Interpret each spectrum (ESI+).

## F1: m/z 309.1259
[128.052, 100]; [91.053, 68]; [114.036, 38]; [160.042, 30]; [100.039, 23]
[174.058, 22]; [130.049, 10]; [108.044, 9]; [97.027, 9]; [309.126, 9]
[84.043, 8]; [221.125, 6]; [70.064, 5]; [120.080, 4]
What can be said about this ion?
Ion C15H21N2O3S+, likely [M+H]+ of C15H20N2O3S; structure open. RT = 2.7 min.
Peak assignments: 70.064 C4H8N+; 84.043 C4H6NO+; 91.053 C7H7+; 97.027 C5H5O2+; 100.039 C4H6NO2+; 108.044 C6H6NO+; 114.036 C5H8NS+; 120.080 C8H10N+; 128.052 C6H10NS+; 130.049 C5H8NO3+; 160.042 C6H10NO2S+; 174.058 C7H12NO2S+; 309.126 precursor
Structure candidates for C15H20N2O3S [M+H]+, most likely first: 0.44 benzylpenilloic acid, CC1(C)SC(CNC(=O)Cc2ccccc2)NC1C(=O)O; 0.56 not listed

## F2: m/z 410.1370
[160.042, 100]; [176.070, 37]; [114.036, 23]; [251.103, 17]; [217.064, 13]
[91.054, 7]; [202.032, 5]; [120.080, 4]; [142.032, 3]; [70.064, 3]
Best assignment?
Ion C18H24N3O6S+, likely [M+H]+ of C18H23N3O6S; structure open. Class: Carboxylic acids and derivatives. RT = 5.1 min.
Peak assignments: 91.054 C7H7+; 114.036 C5H8NS+; 160.042 C6H10NO2S+; 176.070 C10H10NO2+; 202.032 C7H8NO6+; 217.064 C16H9O+; 251.103 C15H13N3O+•
Structure candidates for C18H23N3O6S [M+H]+, most likely first: 0.22 CC1(C)SC(C(NC(=O)Cc2ccccc2)C(=O)NCC(=O)O)NC1C(=O)O (in silico); 0.78 not listed

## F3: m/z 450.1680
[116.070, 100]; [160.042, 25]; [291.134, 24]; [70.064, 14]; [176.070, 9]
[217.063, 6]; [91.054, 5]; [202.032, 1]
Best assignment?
Ion C21H28N3O6S+, likely [M+H]+ of C21H27N3O6S; structure open. Class: Carboxylic acids and derivatives. RT = 5.7 min.
Peak assignments: 70.064 C4H8N+; 91.054 C7H7+; 116.070 C5H10NO2+; 160.042 C6H10NO2S+; 176.070 C10H10NO2+; 291.134 C18H17N3O+•
Structure candidates for C21H27N3O6S [M+H]+, most likely first: 0.23 CC1(C)SC(C(NC(=O)Cc2ccccc2)C(=O)N2CCCC2C(=O)O)NC1C(=O)O (in silico); 0.77 not listed

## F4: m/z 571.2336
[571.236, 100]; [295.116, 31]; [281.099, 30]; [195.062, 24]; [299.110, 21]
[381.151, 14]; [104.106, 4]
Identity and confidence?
Unknown. RT = 9.6 min

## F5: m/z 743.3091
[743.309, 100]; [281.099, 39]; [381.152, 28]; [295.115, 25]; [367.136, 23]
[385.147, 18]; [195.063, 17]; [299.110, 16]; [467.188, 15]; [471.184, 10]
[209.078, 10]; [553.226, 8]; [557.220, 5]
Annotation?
Ion C33H52NaO17+, likely [M+Na]+ of C33H52O17; structure open. Class: Carboxylic acids and derivatives. RT = 11.0 min.
Peak assignments: 209.078 C9H14NaO4+; 281.099 C14H17O6+; 295.115 C15H19O6+; 299.110 C14H19O7+; 367.136 C18H23O8+; 381.152 C19H25O8+; 385.147 C18H25O9+; 467.188 C23H31O10+; 471.184 C22H31O11+; 553.226 C27H37O12+; 557.220 C26H37O13+; 743.309 precursor
Structure candidates for C33H52O17 [M+Na]+, most likely first: 0.16 COC(=O)CC(C)OC(=O)CC(C)OC(=O)CC(C)OC(=O)CC(C)OC(=O)CC(C)OC(=O)CC(C)OC(=O)CC(C)OC(=O)CC(C)O (in silico); 0.84 not listed

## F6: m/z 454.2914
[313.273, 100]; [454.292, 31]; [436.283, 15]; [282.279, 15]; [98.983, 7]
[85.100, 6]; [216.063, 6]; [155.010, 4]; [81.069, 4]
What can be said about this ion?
LPE 16:0, C21H44NO7P, [M+H]+; lysophosphatidylethanolamine by its class-specific fragments. RT = 11.6 min.
Peak assignments: 85.100 C6H13+; 98.983 H4O4P+; 155.010 C3H8O5P+; 454.292 precursor

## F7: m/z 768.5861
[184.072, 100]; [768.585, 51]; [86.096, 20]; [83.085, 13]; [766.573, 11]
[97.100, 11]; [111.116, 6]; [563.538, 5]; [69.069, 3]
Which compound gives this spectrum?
Lipid: PC O-36:4 (C44H82NO7P, [M+H]+). RT = 16.1 min.
Peak assignments: 83.085 C6H11+; 86.096 C5H12N+; 97.100 C7H13+; 111.116 C8H15+; 768.585 precursor

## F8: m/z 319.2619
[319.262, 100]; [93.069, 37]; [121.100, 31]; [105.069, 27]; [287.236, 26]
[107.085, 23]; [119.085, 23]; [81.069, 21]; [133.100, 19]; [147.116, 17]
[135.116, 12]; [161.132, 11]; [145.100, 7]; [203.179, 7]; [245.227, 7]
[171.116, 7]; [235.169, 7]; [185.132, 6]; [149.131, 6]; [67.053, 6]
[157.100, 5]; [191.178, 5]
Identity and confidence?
Composition C21H35O2+; not identified further. RT = 17.0 min.
Peak assignments: 67.053 C5H7+; 81.069 C6H9+; 93.069 C7H9+; 105.069 C8H9+; 107.085 C8H11+; 119.085 C9H11+; 121.100 C9H13+; 133.100 C10H13+; 135.116 C10H15+; 145.100 C11H13+; 147.116 C11H15+; 149.131 C11H17+; 157.100 C12H13+; 161.132 C12H17+; 171.116 C13H15+; 191.178 C14H23+; 203.179 C15H23+; 287.236 C20H31O+ (loss of CH4O); 319.262 precursor

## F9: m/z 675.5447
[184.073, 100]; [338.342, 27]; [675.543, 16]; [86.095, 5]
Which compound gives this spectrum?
Lipid SM 32:1;O2 (C37H75N2O6P, [M+H]+); chains and positions are not fixed. RT = 17.7 min.
Peak assignments: 86.095 C5H12N+; 675.543 precursor

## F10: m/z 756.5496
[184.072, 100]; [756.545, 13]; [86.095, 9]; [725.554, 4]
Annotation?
Ion C42H79NO8P+, likely [M+H]+ of C42H78NO8P; structure open. Class: Glycerophospholipids. RT = 19.5 min.
Peak assignments: 86.095 C5H12N+; 756.545 precursor

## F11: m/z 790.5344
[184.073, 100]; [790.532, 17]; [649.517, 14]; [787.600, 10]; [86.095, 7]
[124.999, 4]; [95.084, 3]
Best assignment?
Composition C45H77NO8P+; not identified further. Class: Glycerophospholipids. RT = 20.2 min.
Peak assignments: 86.095 C5H12N+; 649.517 C39H72NO4P+•; 790.532 precursor

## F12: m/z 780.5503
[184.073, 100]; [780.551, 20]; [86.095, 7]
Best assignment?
Ion C44H79NO8P+, likely [M+H]+ of C44H78NO8P; structure open. Class: Glycerophospholipids. RT = 20.2 min.
Peak assignments: 86.095 C5H12N+; 780.551 precursor

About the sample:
Organism: Mus musculus
Mass spectrometer: impact II
Preparation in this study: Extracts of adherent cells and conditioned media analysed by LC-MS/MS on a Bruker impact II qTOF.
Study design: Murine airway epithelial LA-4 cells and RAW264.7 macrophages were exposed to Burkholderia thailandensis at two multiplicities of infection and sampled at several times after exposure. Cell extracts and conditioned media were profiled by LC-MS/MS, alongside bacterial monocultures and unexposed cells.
Run details: material: cells; treatment: exposed to B. thailandensis; time: 3 h post exposure; strain: LA-4
Title: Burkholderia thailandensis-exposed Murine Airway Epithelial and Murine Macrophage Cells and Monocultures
